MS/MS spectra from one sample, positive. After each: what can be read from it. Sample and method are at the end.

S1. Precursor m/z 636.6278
**dominant [> 50 %]** 618.6159 [C41H80NO2+]
**major [15–50 %]** 636.6262 [C41H82NO3+ precursor],250.2534 [C17H32N+],264.2673
**minor [4–15 %]** 600.6062 [C41H78NO+],236.2368 [C16H30N+]
**trace [≤ 4 %]** 282.2793
-> Likely formula C41H81NO3 ([M+H]+, ion C41H82NO3+). (p = 0.98). tR 8.7 min.

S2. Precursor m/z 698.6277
**dominant [> 50 %]** 698.6302 [C42H84NO6+ precursor]
**major [15–50 %]** 439.3779 [C27H51O4+],425.3630 [C26H49O4+],453.3919 [C28H53O4+],537.4783
**minor [4–15 %]** 509.4497,467.4152,481.4188,523.4717 [C33H63O4+],565.5165 [C36H69O4+],411.3454 [C25H47O4+]
**trace [≤ 4 %]** 397.3330 [C24H45O4+],370.3560,551.4940,264.2578,523.4521,81.0707 [C6H9+],127.1140,425.3922
-> Composition C42H84NO6+; not identified further. (p = 1.00). tR 9.3 min.

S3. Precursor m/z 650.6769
**dominant [> 50 %]** 650.6790 [C43H88NO2+ precursor]
**major [15–50 %]** 632.6717 [C43H86NO+],282.3130
**minor [4–15 %]** 368.3877 [C24H50NO+],268.3008 [C18H38N+],296.3286
**trace [≤ 4 %]** 354.3721 [C23H48NO+],264.2674 [C18H34N+],314.3282,382.4094
-> Likely formula C43H87NO2 ([M+H]+, ion C43H88NO2+). (p = 0.94). tR 9.4 min.
Possible structures for C43H87NO2 [M+H]+ (probability): CCCCCCCCCCCCCCCCCCCCCCCC(=O)NC(CC)C(O)CCCCCCCCCCCCCCC (in silico), p=0.08 | CCCCCCCCCCCCCCCCCCCCCCCC(=O)NC(C)C(O)CCCCCCCCCCCCCCCC (in silico), p=0.07 | something else, p=0.85

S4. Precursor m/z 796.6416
**dominant [> 50 %]** 796.6412 [C50H86NO6+ precursor]
**major [15–50 %]** 573.4858 [C37H65O4+]
**minor [4–15 %]** 525.3923 [C34H53O4+],523.3759 [C34H51O4+],499.3777 [C32H51O4+],501.3923 [C32H53O4+],161.1332 [C12H17+]
**trace [≤ 4 %]** 184.0723,527.4089
-> Tentative composition C50H86NO6+. tR 9.1 min.

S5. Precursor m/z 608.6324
**dominant [> 50 %]** 608.6322 [C40H82NO2+ precursor]
**major [15–50 %]** 590.6229 [C40H80NO+],268.2986
**minor [4–15 %]** 340.3560 [C22H46NO+],286.3125 [C18H40NO+]
-> Likely formula C40H81NO2 ([M+H]+, ion C40H82NO2+). (p = 1.00). tR 8.9 min.
Possible structures for C40H81NO2 [M+H]+ (probability): N-[(2S,3R)-3-hydroxyoctadecan-2-yl]docosanamide, CCCCCCCCCCCCCCCCCCCCCC(=O)NC(C)C(O)CCCCCCCCCCCCCCC, p=0.30 | CCCCCCCCCCCCCCCCCCCCCC(=O)NC(CO)CCCCCCCCCCCCCCCC (in silico), p=0.05 | something else, p=0.65

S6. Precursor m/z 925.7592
**dominant [> 50 %]** 925.7723 [C57H101N2O7+ precursor]
**minor [4–15 %]** 895.7307 [C56H97NO7+•],731.6117,825.6251,769.5891 [C47H79NO7+•],780.6235 [C50H84O6+•],879.7166 [C55H95N2O6+]
**trace [≤ 4 %]** 895.6555,731.6368 [C50H83O3+],769.6253 [C48H83NO6+•],217.0169,865.5519,781.6147,923.6855,879.7417,767.5594,740.5989 [C47H80O6+•],809.6328 [C51H85O7+],783.5997,779.6087,739.6003 [C46H79N2O5+],738.5677 [C46H76NO6+],895.7686,575.5079,922.8411,879.6790,865.5340,795.6079,782.5556,780.6370,766.6088,643.5472,59.0690,779.6272 [C49H83N2O5+],293.2043
-> Composition C57H101N2O7+; not identified further. This ion alone may not settle the call. (p = 0.96). tR 9.6 min.

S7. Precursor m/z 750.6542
**dominant [> 50 %]** 750.6589 [C46H88NO6+ precursor]
**major [15–50 %]** 549.4890 [C35H65O4+]
**minor [4–15 %]** 477.3915,453.3909,561.4902 [C36H65O4+],479.4120 [C30H55O4+],491.4133,451.3773 [C28H51O4+],521.4559 [C33H61O4+],603.5392,493.4346
**trace [≤ 4 %]** 535.4667,339.2922 [C24H37N+•],493.4033,479.4353,477.4234,494.4925 [C32H64NO2+],733.6110,577.5172 [C37H69O4+],465.3955 [C29H53O4+],715.6127,463.3739,575.4971,522.5309,733.6434,547.4728 [C35H63O4+],507.4547,467.4165,451.4308,313.2670,589.4894,589.5091,575.5208,563.4965,247.2441,550.5526
-> Likely formula C46H84O6 ([M+NH4]+, ion C46H88NO6+). (p = 0.93). tR 9.4 min.

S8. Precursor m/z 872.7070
**dominant [> 50 %]** 872.7083 [C50H99NO8P+ precursor]
**major [15–50 %]** 184.0722 [C9H12O4+•]
**trace [≤ 4 %]** 710.6967,195.0365,615.5054,616.4980,672.6041 [C40H83NO4P+],599.4968,577.5161,813.5713,836.5392,812.5093,692.6982,813.6054,175.1521
-> [M+H]+ of PC 42:1, C50H98NO8P (rule-based lipid annotation). tR 8.8 min.

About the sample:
Organism listed for the study: Homo sapiens/Rattus norvegicus
Study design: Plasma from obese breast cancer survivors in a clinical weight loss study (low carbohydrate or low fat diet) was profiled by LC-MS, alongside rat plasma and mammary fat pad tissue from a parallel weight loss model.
This injection: method: QTOF positive mode
Dataset: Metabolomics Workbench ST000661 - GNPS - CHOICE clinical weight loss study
